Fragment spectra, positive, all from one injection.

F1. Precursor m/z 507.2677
m=81.0707;h=8.5 [C6H9+]
m=83.0862;h=4.8 [C6H11+]
m=85.1019;h=5.2 [C6H13+]
m=93.0707;h=3.8 [C7H9+]
m=95.0861;h=10.5 [C7H11+]
m=97.1019;h=3.8 [C7H13+]
m=99.0810;h=2.4
m=107.0858;h=3.2 [C8H11+]
m=109.1019;h=4.6 [C8H13+]
m=121.1017;h=3.8 [C9H13+]
m=135.1169;h=2.3
m=161.1328;h=2.3
m=176.9925;h=38.3 [C3H7NaO5P+]
m=195.0031;h=79.4 [C3H9NaO6P+]
m=269.0399;h=8.1
m=313.2739;h=52.6 [C19H37O3+]
m=353.2647;h=4.1
m=415.2224;h=16.1 [C19H37NaO6P+]
m=433.2328;h=3.7 [C19H39NaO7P+]
m=471.3448;h=3.1
m=489.2573;h=9.6
m=507.2679;h=100.0 [C22H45NaO9P+ precursor]
Assignment: Lipid LPG 16:0 (C22H45O9P, [M+Na]+); chains and positions are not fixed. Retention time: 575 s.

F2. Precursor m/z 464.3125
m=79.0548;h=2.1
m=81.0707;h=7.4 [C6H9+]
m=83.0863;h=2.8
m=84.0815;h=8.1 [C5H10N+]
m=93.0704;h=2.5
m=95.0862;h=8.8 [C7H11+]
m=97.1018;h=3.9
m=98.9848;h=5.3 [H4O4P+]
m=107.0861;h=2.5
m=109.1016;h=6.9 [C8H13+]
m=121.1015;h=2.3
m=155.0111;h=6.6 [C3H8O5P+]
m=173.0215;h=4.7 [C3H10O6P+]
m=292.3001;h=100.0 [C20H38N+]
m=310.3107;h=69.8 [C20H40NO+]
m=390.2765;h=8.3 [C20H41NO4P+]
m=446.3023;h=32.4 [C23H45NO5P+]
m=464.3128;h=47.4 [C23H47NO6P+ precursor]
Assignment: Ion C23H47NO6P+, likely [M+H]+ of C23H46NO6P; structure open. Class: Glycerophospholipids. Retention time: 577 s.
Chance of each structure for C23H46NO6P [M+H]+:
  CCCCCC=CCC=CCCCCCCCCNCCOP(=O)(O)OCC(O)CO (in silico) (13%)
  none of these (87%)

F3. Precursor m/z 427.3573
m=81.0705;h=37.8 [C6H9+]
m=95.0861;h=42.8 [C7H11+]
m=107.0861;h=26.0 [C8H11+]
m=109.1017;h=28.5 [C8H13+]
m=121.1016;h=24.4 [C9H13+]
m=123.1171;h=17.3 [C9H15+]
m=133.1010;h=15.8 [C10H13+]
m=135.1172;h=27.1 [C10H15+]
m=147.1172;h=21.0 [C11H15+]
m=149.0963;h=34.1 [C10H13O+]
m=149.1326;h=21.7 [C11H17+]
m=161.1326;h=28.0 [C12H17+]
m=163.1481;h=18.6 [C12H19+]
m=165.0912;h=13.5 [C10H13O2+]
m=175.1484;h=20.9 [C13H19+]
m=189.1641;h=23.4 [C14H21+]
m=201.1640;h=19.1 [C15H21+]
m=203.1795;h=18.8 [C15H23+]
m=215.1799;h=28.6 [C16H23+]
m=243.2110;h=16.2 [C18H27+]
m=257.2271;h=18.6 [C19H29+]
m=427.3580;h=100.0 [C29H47O2+ precursor]
Assignment: Composition C29H47O2+; not identified further. Class: Steroids and steroid derivatives. Retention time: 576 s.

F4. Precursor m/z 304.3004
m=91.0549;h=39.8 [C7H7+]
m=212.2375;h=24.0 [C14H30N+]
m=304.3001;h=100.0 [C21H38N+ precursor]
Assignment: Composition C21H38N+; not identified further. Class: Benzene and substituted derivatives. Retention time: 573 s.

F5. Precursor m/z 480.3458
m=83.0861;h=2.2
m=86.0971;h=42.1 [C5H12N+]
m=104.1075;h=100.0 [C5H14NO+]
m=125.0002;h=28.4 [C2H6O4P+]
m=165.0915;h=2.6
m=181.0262;h=20.1 [C5H10O5P+]
m=184.0736;h=34.1 [C5H15NO4P+]
m=240.0997;h=15.3 [C8H19NO5P+]
m=290.2117;h=2.2
m=308.2224;h=16.4
m=339.2899;h=5.1 [C21H39O3+]
m=462.3243;h=2.4
m=480.3455;h=98.8 [C24H51NO6P+ precursor]
Assignment: Ion C24H51NO6P+, likely [M+H]+ of C24H50NO6P; structure open. Class: Glycerophospholipids. Retention time: 573 s.

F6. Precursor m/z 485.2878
m=81.0689;h=2.9
m=83.0846;h=3.1
m=85.1002;h=4.3
m=95.0844;h=5.9
m=97.1000;h=2.2
m=98.9829;h=5.6
m=109.0998;h=3.3
m=155.0106;h=10.7 [C3H8O5P+]
m=173.0211;h=2.1 [C3H10O6P+]
m=239.2373;h=2.1 [C16H31O+]
m=313.2739;h=100.0 [C19H37O3+]
m=449.2669;h=5.9 [C22H42O7P+]
Assignment: Tentative: LPG 16:0 (C22H45O9P, [M+H]+). The spectrum gives chain length, not branching or attachment site. (lysophosphatidylglycerol). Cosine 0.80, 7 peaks. Retention time: 575 s.

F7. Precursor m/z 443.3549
m=81.0706;h=19.2 [C6H9+]
m=83.0862;h=7.8 [C6H11+]
m=93.0707;h=5.1 [C7H9+]
m=95.0862;h=17.9 [C7H11+]
m=109.1015;h=11.7 [C8H13+]
m=119.0858;h=4.9 [C9H11+]
m=121.1014;h=4.3 [C9H13+]
m=123.1172;h=8.9 [C9H15+]
m=133.1016;h=4.9 [C10H13+]
m=135.1170;h=4.6 [C10H15+]
m=137.1327;h=6.6 [C10H17+]
m=145.1015;h=4.6 [C11H13+]
m=149.0963;h=9.5 [C10H13O+]
m=159.1169;h=6.4 [C12H15+]
m=165.0912;h=100.0 [C10H13O2+]
m=177.0909;h=5.2 [C11H13O2+]
m=191.1068;h=5.9 [C12H15O2+]
m=203.1073;h=5.9 [C13H15O2+]
m=205.1226;h=14.0 [C13H17O2+]
m=231.1387;h=7.0 [C15H19O2+]
m=425.3434;h=20.3 [C29H45O2+]
m=443.3550;h=7.7 [C29H47O3+ precursor]
Assignment: Composition C29H47O3+; not identified further. Class: Steroids and steroid derivatives. Retention time: 575 s.

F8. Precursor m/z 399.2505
m=83.0863;h=24.9 [C6H11+]
m=98.9848;h=16.5 [H4O4P+]
m=101.0967;h=33.5 [C6H13O+]
m=125.0001;h=5.8 [C2H6O4P+]
m=143.0107;h=15.5 [C2H8O5P+]
m=199.0733;h=100.0 [C6H16O5P+]
m=225.0895;h=2.3 [C8H18O5P+]
m=243.0995;h=3.0 [C8H20O6P+]
m=299.1620;h=40.6 [C12H28O6P+]
m=399.2524;h=7.0 [C18H40O7P+ precursor]
Assignment: [M+H]+, C18H39O7P, CCCCOCCOP(=O)(OCCOCCCC)OCCOCCCC, Tri(butoxyethyl)phosphate [level 2]. Compound class: Organic phosphoric acids and derivatives. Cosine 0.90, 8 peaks. Retention time: 579 s.

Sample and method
Organism: Mus musculus
Acquired on: Q Exactive
This injection: material: feces; method: C18 reverse phase, positive ESI, Q Exactive; treatment: iron-enriched diet (0.6% Fe); health: healthy; extract: methanol-water (4:1); time: day 75
Project: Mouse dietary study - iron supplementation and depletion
Keywords: Dietary study, iron, metals
